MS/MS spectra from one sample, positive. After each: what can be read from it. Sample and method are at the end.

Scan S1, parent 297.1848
strong (>30%): 297.185 [C20H25O2+ (precursor)]
medium (5-30%): 129.070 [C10H9+] 133.065 [C9H9O+] 169.101 [C13H13+] 181.101 [C14H13+] 195.117 [C15H15+] 213.127 [C15H17O+] 237.163 [C18H21+] 251.179 [C19H23+] 279.175 [C20H23O+]
What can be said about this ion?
Composition C20H25O2+; not identified further. (p = 1.00). Observed at 5.3 min.

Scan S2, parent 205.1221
strong (>30%): 91.054 [C7H7+] 117.070 [C9H9+] 131.085 [C10H11+] 145.101 [C11H13+] 187.112 [C13H15O+] 205.122 [C13H17O2+ (precursor)]
medium (5-30%): 105.070 [C8H9+] 159.080 [C11H11O+] 159.117 [C12H15+] 169.101 [C13H13+]
Annotation?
Composition C13H17O2+; not identified further. (p = 1.00). Observed at 5.3 min.

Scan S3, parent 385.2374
strong (>30%): 79.055 [C6H7+] 81.070 [C6H9+] 93.070 [C7H9+] 105.070 [C8H9+] 107.086 [C8H11+] 109.065 [C7H9O+] 131.086 [C10H11+] 321.186 339.197 385.239 [C24H33O4+ (precursor)]
Identity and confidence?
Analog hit: Canrenoic acid | CC12CCC(=O)C=C1C=CC1C2CCC2(C)C1CCC2(O)CCC(=O)O | [M+H]+ | delta +26.0157 | +C2H2. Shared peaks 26, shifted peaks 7. Ion C24H33O4+, neutral C24H32O4. The scaffold is a hypothesis. Observed at 5.1 min.

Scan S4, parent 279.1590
strong (>30%): 107.049 [C7H7O+]
medium (5-30%): 67.055 [C5H7+] 79.054 [C6H7+] 81.070 [C6H9+] 95.086 [C7H11+] 109.101 [C8H13+]
What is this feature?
Ion C16H23O4+, likely [M+H]+ of C16H22O4; structure open. (p = 0.91). Observed at 5.2 min.

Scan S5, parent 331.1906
strong (>30%): 79.054 [C6H7+] 81.070 [C6H9+] 93.070 [C7H9+] 105.070 [C8H9+] 117.070 [C9H9+] 119.086 [C9H11+] 131.086 [C10H11+] 299.201 313.180 [C20H25O3+] 331.189 [C20H27O4+ (precursor)]
What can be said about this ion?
Composition C20H27O4+; not identified further. (p = 0.99). Observed at 5.1 min.

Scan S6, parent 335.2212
strong (>30%): 67.055 [C5H7+] 69.070 [C5H9+] 81.070 [C6H9+] 93.070 [C7H9+] 95.049 [C6H7O+] 105.070 [C8H9+] 151.112 [C10H15O+] 317.211 [C20H29O3+] 335.220 [C20H31O4+ (precursor)]
medium (5-30%): 95.085 [C7H11+]
Best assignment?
Composition C20H31O4+; not identified further. (p = 1.00). Observed at 5.4 min.
Ranked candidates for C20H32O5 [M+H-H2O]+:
0.12 Thromboxane A2, CCCCCC(O)C=CC1OC2CC(O2)C1CC=CCCCC(=O)O
0.03 PGI2, CCCCCC(O)C=CC1C(O)CC2OC(=CCCCC(=O)O)CC21
0.85 something else

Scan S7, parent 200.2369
strong (>30%): 200.237 [C13H30N+ (precursor)]
medium (5-30%): 57.070 [C4H9+] 71.086 [C5H11+]
weak (<5%): 85.101 [C6H13+] 131.085 144.089 157.101 158.105 172.121 183.117
Annotation?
Composition C13H30N+; not identified further. Likely class: Organonitrogen compounds. (p = 0.98). Observed at 5.3 min.

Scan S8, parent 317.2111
strong (>30%): 81.070 [C6H9+] 131.086 [C10H11+] 151.112 [C10H15O+] 299.201 [C20H27O2+] 317.211 [C20H29O3+ (precursor)]
medium (5-30%): 71.086 [C5H11+] 91.054 [C7H7+] 105.070 [C8H9+] 107.086 [C8H11+] 187.148 [C14H19+]
What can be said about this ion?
Composition C20H29O3+; not identified further. (p = 1.00). Observed at 5.1 min.

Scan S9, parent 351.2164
strong (>30%): 55.018 [C3H3O+] 55.055 [C4H7+] 69.070 [C5H9+] 71.049 [C4H7O+] 93.070 [C7H9+] 113.060 [C6H9O2+] 125.096 [C8H13O+] 351.215 [C20H31O5+ (precursor)]
medium (5-30%): 79.054 [C6H7+] 81.070 [C6H9+]
What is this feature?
Composition C20H31O5+; not identified further. (p = 1.00). Observed at 5.1 min.

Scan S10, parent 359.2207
strong (>30%): 359.220 [C22H31O4+ (precursor)]
medium (5-30%): 71.086 79.054 [C6H7+] 81.070 [C6H9+] 93.070 [C7H9+] 95.086 [C7H11+] 105.070 [C8H9+] 107.049 [C7H7O+] 313.180 341.210 [C22H29O3+]
What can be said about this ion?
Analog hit: Bufarenogin | CC12CCC(O)CC1CCC1C2C(=O)C(O)C2(C)C(c3ccc(=O)oc3)CCC12O | [M+H]+ | delta -58.0055 | -C2H2O2. 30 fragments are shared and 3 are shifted. Ion C22H31O4+, neutral C22H30O4. The scaffold is a hypothesis. Observed at 5.4 min.

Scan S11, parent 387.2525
strong (>30%): 81.070 [C6H9+] 93.070 [C7H9+] 95.085 [C7H11+] 105.070 [C8H9+] 119.086 [C9H11+] 131.086 [C10H11+] 323.201 [C22H27O2+] 341.211 [C22H29O3+] 369.282 387.254 [C24H35O4+ (precursor)]
Annotation?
Best ion formula, uncertain: C24H35O4+. (p = 0.70). Observed at 5.3 min.

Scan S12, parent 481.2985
strong (>30%): 365.320 383.331 [C27H43O+] 463.288 [C27H43O4S+]
medium (5-30%): 81.070 [C6H9+] 95.086 [C7H11+] 107.086 [C8H11+] 109.101 [C8H13+] 145.101 [C11H13+] 159.117 [C12H15+] 213.164 [C16H21+]
Identity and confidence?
Ion C27H45O5S+, likely [M+H-2H2O]+ of C27H48O7S; structure open. Likely class: Steroids and steroid derivatives. (p = 0.95). Observed at 5.2 min.
Ranked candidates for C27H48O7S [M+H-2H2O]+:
0.10 CC(CCCC(C)C1CCC2C3C(O)CC4CC(O)CCC4(C)C3CC(O)C12C)COS(=O)(=O)O (in silico)
0.90 something else

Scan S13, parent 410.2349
strong (>30%): 126.022 [C2H8NO3S+] 285.221 [C20H29O+] 410.235 [C22H36NO4S+ (precursor)]
medium (5-30%): 131.085 [C10H11+] 145.101 [C11H13+] 169.101 [C13H13+] 183.117 [C14H15+] 201.164 [C15H21+] 243.211 [C18H27+] 267.211 [C20H27+]
Best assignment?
C22H35NO4S, seen as [M+H]+: FA 20:5 amide of taurine. Observed at 5.2 min.

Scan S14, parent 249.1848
strong (>30%): 137.060 [C8H9O2+]
medium (5-30%): 81.070 [C6H9+] 111.044 [C6H7O2+] 121.101 147.117 [C11H15+] 161.096 [C11H13O+] 175.112 [C12H15O+] 203.179 [C15H23+] 231.174 [C16H23O+] 249.185 [C16H25O2+ (precursor)]
What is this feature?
Composition C16H25O2+; not identified further. (p = 0.99). Observed at 5.0 min.

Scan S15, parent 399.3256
strong (>30%): 399.326 [C27H43O2+ (precursor)]
medium (5-30%): 81.070 [C6H9+] 95.086 [C7H11+] 107.086 [C8H11+] 109.101 [C8H13+] 145.101 [C11H13+] 159.117 [C12H15+] 173.133 [C13H17+] 213.164 [C16H21+] 381.315 [C27H41O+]
Which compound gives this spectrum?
Composition C27H43O2+; not identified further. (p = 1.00). Observed at 5.1 min.

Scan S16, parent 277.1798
strong (>30%): 137.060 [C8H9O2+]
medium (5-30%): 81.070 [C6H9+] 109.065 [C7H9O+] 111.044 [C6H7O2+] 161.096 [C11H13O+]
weak (<5%): 95.086 [C7H11+] 147.117 [C11H15+] 203.179 [C15H23+] 231.174 [C16H23O+] 277.180 [C17H25O3+ (precursor)]
Best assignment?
Composition C17H25O3+; not identified further. (p = 1.00). Observed at 5.0 min.

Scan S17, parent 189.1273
strong (>30%): 91.054 [C7H7+] 189.127 [C13H17O+ (precursor)]
medium (5-30%): 105.070 [C8H9+] 119.086 [C9H11+] 129.070 [C10H9+] 133.101 143.085 [C11H11+] 145.101 [C11H13+] 161.096 [C11H13O+] 171.117 [C13H15+]
What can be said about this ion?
Composition C13H17O+; not identified further. (p = 1.00). Observed at 5.2 min.

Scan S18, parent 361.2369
strong (>30%): 79.054 [C6H7+] 81.070 [C6H9+] 93.070 [C7H9+] 105.070 [C8H9+] 131.086 [C10H11+] 149.096 [C10H13O+] 297.185 [C20H25O2+] 315.196 [C20H27O3+] 343.227 [C22H31O3+] 361.236 [C22H33O4+ (precursor)]
Identity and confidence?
Composition C22H33O4+; not identified further. (p = 0.99). Observed at 5.4 min.

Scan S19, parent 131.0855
strong (>30%): 91.054 [C7H7+] 131.085 [C10H11+ (precursor)]
medium (5-30%): 116.062 [C9H8+•] 129.070
weak (<5%): 71.049 103.054 [C8H7+] 115.054 [C9H7+]
What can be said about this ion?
Composition C10H11+; not identified further. Likely class: Benzene and substituted derivatives. (p = 1.00). Observed at 5.3 min.

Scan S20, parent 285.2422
strong (>30%): 57.070 [C4H9+] 71.086 [C5H11+] 81.070 [C6H9+] 85.101 [C6H13+] 95.086 [C7H11+] 285.244 [C17H33O3+ (precursor)]
medium (5-30%): 57.034 [C3H5O+] 69.070 [C5H9+] 97.101 [C7H13+] 109.101 [C8H13+]
Identity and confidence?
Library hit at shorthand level: MG 14:0 | C17H34O4 | [M+H-H2O]+. The spectrum gives chain length, not branching or attachment site. Belongs to monoacylglycerol. Observed at 5.5 min.

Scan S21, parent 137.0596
strong (>30%): 55.018 [C3H3O+] 81.070 [C6H9+] 137.060 [C8H9O2+ (precursor)]
medium (5-30%): 67.055 [C5H7+] 79.054 [C6H7+] 81.034 [C5H5O+] 95.086 109.065 [C7H9O+]
weak (<5%): 91.054 [C7H7+]
Best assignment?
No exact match. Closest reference: 4-Methylcatechol, Cc1ccc(O)c(O)c1 ([M+H]+ 125.0597), shifted by +12.0000 (+C). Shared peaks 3, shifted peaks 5. That gives C8H8O2 ([M+H]+). Treat the relationship as a lead only. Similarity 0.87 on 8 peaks. Possibly an in-source product of S16. Observed at 5.0 min.

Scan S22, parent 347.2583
strong (>30%): 67.055 [C5H7+] 69.070 [C5H9+] 81.070 [C6H9+] 93.070 [C7H9+] 95.086 [C7H11+] 105.070 [C8H9+] 107.086 [C8H11+] 131.085 [C10H11+] 329.247 [C22H33O2+] 347.258 [C22H35O3+ (precursor)]
Identity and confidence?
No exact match. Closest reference: FA 20:4;O ([M+H-H2O]+ 303.2319), shifted by +44.0262 (+C2H4O). 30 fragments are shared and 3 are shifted. Ion formula C22H35O3+. Treat the relationship as a lead only. Observed at 5.3 min.

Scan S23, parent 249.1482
strong (>30%): 137.060 [C8H9O2+]
medium (5-30%): 79.054 [C6H7+] 81.070 [C6H9+] 107.086 [C8H11+] 109.065 [C7H9O+] 111.044 [C6H7O2+] 135.080 [C9H11O+] 157.101 [C12H13+] 185.132 [C14H17+] 249.147 [C15H21O3+ (precursor)]
Annotation?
Ion C15H21O3+, likely [M+H]+ of C15H20O3; structure open. (p = 0.79). Observed at 5.1 min.

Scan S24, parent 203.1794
strong (>30%): 119.086 [C9H11+] 133.101 147.117 [C11H15+] 161.133 [C12H17+] 203.180 [C15H23+ (precursor)]
medium (5-30%): 91.054 [C7H7+] 105.070 [C8H9+] 129.070 143.086 157.101
Identity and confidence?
Composition C15H23+; not identified further. (p = 1.00). Observed at 5.1 min.

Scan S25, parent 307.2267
strong (>30%): 289.216 [C19H29O2+] 307.229 [C19H31O3+ (precursor)]
medium (5-30%): 81.070 [C6H9+] 93.070 [C7H9+] 95.086 [C7H11+] 107.086 [C8H11+] 109.065 [C7H9O+] 165.128 [C11H17O+] 182.118 261.221 [C18H29O+]
Best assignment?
Composition C19H31O3+; not identified further. (p = 1.00). Observed at 5.1 min.

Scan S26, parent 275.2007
strong (>30%): 275.201 [C18H27O2+ (precursor)]
medium (5-30%): 81.070 [C6H9+] 91.054 [C7H7+] 93.070 [C7H9+] 105.070 [C8H9+] 119.086 [C9H11+] 131.086 [C10H11+] 133.101 145.101 [C11H13+] 147.117 [C11H15+]
Identity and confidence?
Composition C18H27O2+; not identified further. Likely class: Fatty Acyls. (p = 1.00). Observed at 5.2 min.

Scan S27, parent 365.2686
strong (>30%): 67.055 [C5H7+] 79.054 [C6H7+] 81.070 [C6H9+] 93.070 [C7H9+] 95.049 [C6H7O+] 95.086 [C7H11+] 105.070 [C8H9+] 133.101 301.217 [C20H29O2+] 329.248 [C22H33O2+]
Annotation?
Ion C22H37O4+, likely [M+H]+ of C22H36O4; structure open. (p = 0.74). Observed at 5.4 min.

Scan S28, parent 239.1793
strong (>30%): 183.117 [C14H15+] 239.180 [C18H23+ (precursor)]
medium (5-30%): 105.070 [C8H9+] 119.086 [C9H11+] 155.085 [C12H11+] 157.101 [C12H13+] 169.101 [C13H13+] 197.132 [C15H17+] 211.149 [C16H19+] 224.156 [C17H20+•]
Best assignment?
Best ion formula, uncertain: C18H23+. (p = 0.77). Observed at 5.3 min.

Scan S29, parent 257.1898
strong (>30%): 121.101 199.148 [C15H19+] 257.190 [C18H25O+ (precursor)]
medium (5-30%): 135.080 [C9H11O+] 145.101 [C11H13+] 157.101 [C12H13+] 159.117 [C12H15+] 173.132 [C13H17+] 213.164 [C16H21+] 239.179 [C18H23+]
Which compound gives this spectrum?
Composition C18H25O+; not identified further. Likely class: Prenol lipids. (p = 1.00). Observed at 5.3 min.

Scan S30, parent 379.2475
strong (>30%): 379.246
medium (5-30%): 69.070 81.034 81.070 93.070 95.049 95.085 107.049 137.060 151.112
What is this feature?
No confident match or formula. Observed at 5.3 min.

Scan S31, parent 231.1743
strong (>30%): 161.096 [C11H13O+] 231.175 [C16H23O+ (precursor)]
medium (5-30%): 121.101 133.101 135.080 [C9H11O+] 147.117 [C11H15+] 157.101 [C12H13+] 175.112 [C12H15O+] 203.179 [C15H23+] 213.164 [C16H21+]
Which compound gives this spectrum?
Composition C16H23O+; not identified further. (p = 1.00). Observed at 5.0 min.

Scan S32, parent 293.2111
strong (>30%): 67.055 [C5H7+] 69.070 [C5H9+] 81.070 [C6H9+] 93.070 [C7H9+] 95.049 [C6H7O+] 95.086 [C7H11+] 121.101 247.206 [C17H27O+] 275.201 [C18H27O2+] 293.211 [C18H29O3+ (precursor)]
Which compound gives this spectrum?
Composition C18H29O3+; not identified further. (p = 1.00). Observed at 5.5 min.

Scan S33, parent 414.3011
strong (>30%): 76.040 [C2H6NO2+] 321.258 [C24H33+] 339.268 [C24H35O+] 414.301 [C26H40NO3+ (precursor)]
medium (5-30%): 81.070 [C6H9+] 107.086 [C8H11+] 135.117 [C10H15+] 158.081 [C7H12NO3+] 215.180 [C16H23+] 396.220
What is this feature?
C26H43NO5, seen as [M+H-2H2O]+. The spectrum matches Glycoursodeoxycholic acid, CC(CCC(=O)NCC(=O)O)C1CCC2C3C(O)CC4CC(O)CCC4(C)C3CCC12C (MSI level 2). The spectrum does not separate it from glycodeoxycholic acid (CC(CCC(=O)NCC(=O)O)C1CCC2C3CCC4CC(O)CCC4(C)C3CC(O)C12C). Compound class: Lipids and lipid-like molecules / Steroids and steroid derivatives. Observed at 5.2 min.

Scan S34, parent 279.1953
strong (>30%): 165.127 [C11H17O+] 279.196 [C17H27O3+ (precursor)]
medium (5-30%): 67.055 [C5H7+] 71.086 [C5H11+] 81.070 [C6H9+] 95.086 [C7H11+] 99.080 [C6H11O+] 109.065 [C7H9O+] 163.112 [C11H15O+] 233.190 [C16H25O+]
Which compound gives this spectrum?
Composition C17H27O3+; not identified further. (p = 0.99). Observed at 5.5 min.

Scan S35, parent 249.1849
strong (>30%): 79.054 [C6H7+] 81.070 [C6H9+] 93.070 [C7H9+] 107.085 [C8H11+] 119.086 [C9H11+] 121.101 133.101 135.117 [C10H15+] 147.117 [C11H15+] 249.185 [C16H25O2+ (precursor)]
Best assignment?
Composition C16H25O2+; not identified further. (p = 1.00). Observed at 5.4 min.

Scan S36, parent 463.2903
strong (>30%): 81.070 [C6H9+] 95.086 [C7H11+] 105.070 [C8H9+] 109.101 [C8H13+] 145.101 [C11H13+] 159.117 [C12H15+] 213.164 [C16H21+] 255.210 [C19H27+] 365.321 [C27H41+] 383.331 [C27H43O+]
Which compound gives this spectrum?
Ion C27H43O4S+, likely [M+H-2H2O]+ of C27H46O6S; structure open. Likely class: Steroids and steroid derivatives. (p = 0.90). Observed at 5.2 min.

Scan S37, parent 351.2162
strong (>30%): 137.060 [C8H9O2+]
medium (5-30%): 81.070 [C6H9+] 111.044 [C6H7O2+] 147.117 [C11H15+] 203.179 [C15H23+] 231.174 [C16H23O+] 249.185 [C16H25O2+] 277.180 [C17H25O3+] 295.190 [C17H27O4+] 351.215 [C20H31O5+ (precursor)]
Annotation?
Composition C20H31O5+; not identified further. (p = 0.99). Observed at 5.4 min.

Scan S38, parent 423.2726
strong (>30%): 423.273 [C24H39O6+ (precursor)]
medium (5-30%): 67.055 [C5H7+] 79.054 [C6H7+] 81.070 [C6H9+] 91.054 [C7H7+] 93.070 [C7H9+] 95.086 [C7H11+] 105.070 [C8H9+] 107.086 [C8H11+] 133.101
Identity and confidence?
Best ion formula, uncertain: C24H39O6+. (p = 0.53). Observed at 5.1 min.

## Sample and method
Source given for the study: environmental samples
Instrument: Q Exactive
Method: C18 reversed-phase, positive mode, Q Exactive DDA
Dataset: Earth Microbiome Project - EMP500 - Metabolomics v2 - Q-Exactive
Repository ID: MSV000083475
